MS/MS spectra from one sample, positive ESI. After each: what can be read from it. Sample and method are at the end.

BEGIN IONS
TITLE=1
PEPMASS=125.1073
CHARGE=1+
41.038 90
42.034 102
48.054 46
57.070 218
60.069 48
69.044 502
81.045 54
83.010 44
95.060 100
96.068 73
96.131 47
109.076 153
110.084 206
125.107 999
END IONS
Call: Composition C7H13N2+; not identified further. Likely class: Azoles. Estimated probability 1.00. It comes off at 365 s. CE 35.
Fragment ions: 41.038 C3H5+ | 42.034 C2H4N+ | 57.070 C4H9+ | 69.044 C3H5N2+ | 81.045 C4H5N2+ | 95.060 C5H7N2+ | 109.076 C6H9N2+ | 125.107 C7H13N2+ precursor

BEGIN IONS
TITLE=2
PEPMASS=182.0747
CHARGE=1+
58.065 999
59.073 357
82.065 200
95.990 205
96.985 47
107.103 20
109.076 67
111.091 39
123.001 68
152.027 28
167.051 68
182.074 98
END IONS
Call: Composition C8H12N3S+; not identified further. Estimated probability 0.96. It comes off at 366 s. CE 35.
Fragment ions: 58.065 C3H8N+ | 82.065 C5H8N+ | 95.990 C4H2NS+ | 96.985 C3HN2S+ | 109.076 C6H9N2+ | 123.001 C5H3N2S+ | 182.074 C8H12N3S+ precursor

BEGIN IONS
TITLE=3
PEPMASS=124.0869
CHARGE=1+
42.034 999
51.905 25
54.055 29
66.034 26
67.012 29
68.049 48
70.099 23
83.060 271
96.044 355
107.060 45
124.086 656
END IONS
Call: Ion C6H10N3+, likely [M+H]+ of C6H9N3; structure open. Estimated probability 0.96. It comes off at 366 s. CE 35.
Chance of each structure for C6H9N3 [M+H]+: 7% 2,4,6-trimethyl-1,3,5-triazine, Cc1nc(C)nc(C)n1 | 7% Cyanomethine, Cc1cc(N)nc(C)n1 | 3% 2,5-dimethylpyrimidin-4-amine, Cc1ncc(C)c(N)n1 | 83% none of these
Fragment ions: 42.034 C2H4N+ | 68.049 C4H6N+ | 83.060 C4H7N2+ | 107.060 C6H7N2+ | 124.086 C6H10N3+ precursor

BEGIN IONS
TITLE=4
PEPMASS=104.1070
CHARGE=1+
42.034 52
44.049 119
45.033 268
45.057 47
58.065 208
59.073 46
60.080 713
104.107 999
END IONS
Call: C5H14NO, seen as [M]+. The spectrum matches Choline, C[N+](C)(C)CCO (MSI level 2). Belongs to Organic nitrogen compounds > Organonitrogen compounds. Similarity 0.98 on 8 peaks. It comes off at 368 s. CE 35.
Fragment ions: 42.034 C2H4N+ | 44.049 C2H6N+ | 45.033 C2H5O+ | 58.065 C3H8N+ dimethyliminium | 60.080 C3H10N+ protonated trimethylamine | 104.107 C5H14NO+ precursor

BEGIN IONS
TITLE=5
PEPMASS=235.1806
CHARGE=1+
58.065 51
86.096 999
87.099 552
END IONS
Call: Ion C14H23N2O+, likely [M+H]+ of C14H22N2O; structure open. Likely class: Benzene and substituted derivatives. Estimated probability 0.99. It comes off at 369 s. CE 35.
Fragment ions: 58.065 C3H8N+ | 86.096 C5H12N+

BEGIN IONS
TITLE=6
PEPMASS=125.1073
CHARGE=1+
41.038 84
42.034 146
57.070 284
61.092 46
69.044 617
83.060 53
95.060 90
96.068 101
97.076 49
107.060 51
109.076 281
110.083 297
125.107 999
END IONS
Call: Composition C7H13N2+; not identified further. Likely class: Azoles. Estimated probability 1.00. It comes off at 370 s. CE 35.
Fragment ions: 41.038 C3H5+ | 42.034 C2H4N+ | 57.070 C4H9+ | 69.044 C3H5N2+ | 83.060 C4H7N2+ | 95.060 C5H7N2+ | 97.076 C5H9N2+ | 109.076 C6H9N2+ | 125.107 C7H13N2+ precursor

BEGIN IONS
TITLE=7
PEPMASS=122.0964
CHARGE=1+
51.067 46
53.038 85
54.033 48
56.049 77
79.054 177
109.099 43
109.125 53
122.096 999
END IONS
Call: Composition C8H12N+; not identified further. Estimated probability 0.99. It comes off at 370 s. CE 35.
Chance of each structure for C8H11N [M+H]+: 12% 1-but-2-enyl-1-isocyanocyclopropane, [C-]#[N+]C1(CC=CC)CC1 | 4% tricyclo[3.2.1.02,4]oct-6-en-3-amine, NC1C2C3C=CC(C3)C12 | 84% none of these
Fragment ions: 53.038 C4H5+ | 54.033 C3H4N+ | 56.049 C3H6N+ | 79.054 C6H7+ | 122.096 C8H12N+ precursor

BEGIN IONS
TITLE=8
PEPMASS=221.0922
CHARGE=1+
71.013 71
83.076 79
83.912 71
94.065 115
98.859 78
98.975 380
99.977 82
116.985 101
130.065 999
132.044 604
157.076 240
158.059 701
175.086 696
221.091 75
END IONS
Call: Ion C11H13N2O3+, likely [M+H]+ of C11H12N2O3; structure open. Estimated probability 0.98. It comes off at 370 s. CE 35.
Chance of each structure for C11H12N2O3 [M+H]+: 48% Oxindolylalanine, NC(CC1C(=O)Nc2ccccc21)C(=O)O | 8% O=C(O)C1CC2c3ccccc3NOC2N1 | 3% O=C(O)C1CC2(O)c3ccccc3NC2N1 | 41% none of these
Fragment ions: 71.013 C3H3O2+ | 94.065 C6H8N+ | 130.065 C9H8N+ | 132.044 C8H6NO+ | 157.076 C10H9N2+ | 158.059 C10H8NO+ | 175.086 C10H11N2O+ | 221.091 C11H13N2O3+ precursor

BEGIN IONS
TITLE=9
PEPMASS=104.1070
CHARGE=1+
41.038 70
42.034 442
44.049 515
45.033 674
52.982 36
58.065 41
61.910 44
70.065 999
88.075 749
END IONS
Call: Composition C5H14NO+; not identified further. Likely class: Organonitrogen compounds. Estimated probability 0.99. It comes off at 371 s. CE 35.
Fragment ions: 41.038 C3H5+ | 42.034 C2H4N+ | 44.049 C2H6N+ | 45.033 C2H5O+ | 58.065 C3H8N+ | 70.065 C4H8N+ | 88.075 C4H10NO+

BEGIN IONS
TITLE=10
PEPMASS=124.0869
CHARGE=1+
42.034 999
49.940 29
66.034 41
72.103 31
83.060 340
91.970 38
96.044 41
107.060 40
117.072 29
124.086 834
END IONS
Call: Composition C6H10N3+; not identified further. Estimated probability 0.98. It comes off at 371 s. CE 35.
Fragment ions: 42.034 C2H4N+ | 66.034 C4H4N+ | 83.060 C4H7N2+ | 107.060 C6H7N2+ | 124.086 C6H10N3+ precursor

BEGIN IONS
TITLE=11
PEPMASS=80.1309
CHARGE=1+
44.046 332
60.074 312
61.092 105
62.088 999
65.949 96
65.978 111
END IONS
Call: Not annotated. It comes off at 372 s. CE 35.

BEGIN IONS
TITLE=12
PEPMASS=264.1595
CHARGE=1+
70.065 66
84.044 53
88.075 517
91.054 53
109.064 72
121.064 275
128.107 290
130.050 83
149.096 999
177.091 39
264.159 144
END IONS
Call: Composition C15H22NO3+; not identified further. Likely class: Organooxygen compounds. Estimated probability 1.00. It comes off at 372 s. CE 35.
Fragment ions: 70.065 C4H8N+ | 84.044 C4H6NO+ | 88.075 C4H10NO+ | 91.054 C7H7+ | 109.064 C7H9O+ | 121.064 C8H9O+ | 128.107 C7H14NO+ | 130.050 C5H8NO3+ | 149.096 C10H13O+ | 264.159 C15H22NO3+ precursor

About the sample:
Species: Homo sapiens
Mass spectrometer: Thermo Orbitrap Fusion Lumos Tribrid
Study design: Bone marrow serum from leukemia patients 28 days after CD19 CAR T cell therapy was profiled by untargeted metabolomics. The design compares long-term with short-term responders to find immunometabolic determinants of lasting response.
Sample: method: HILIC positive; time: day 28 after CAR T infusion; clinical group: leukemia, short-term responder to CD19 CAR T therapy; treatment: CD19 CAR T cell therapy; material: bone marrow serum
Dataset: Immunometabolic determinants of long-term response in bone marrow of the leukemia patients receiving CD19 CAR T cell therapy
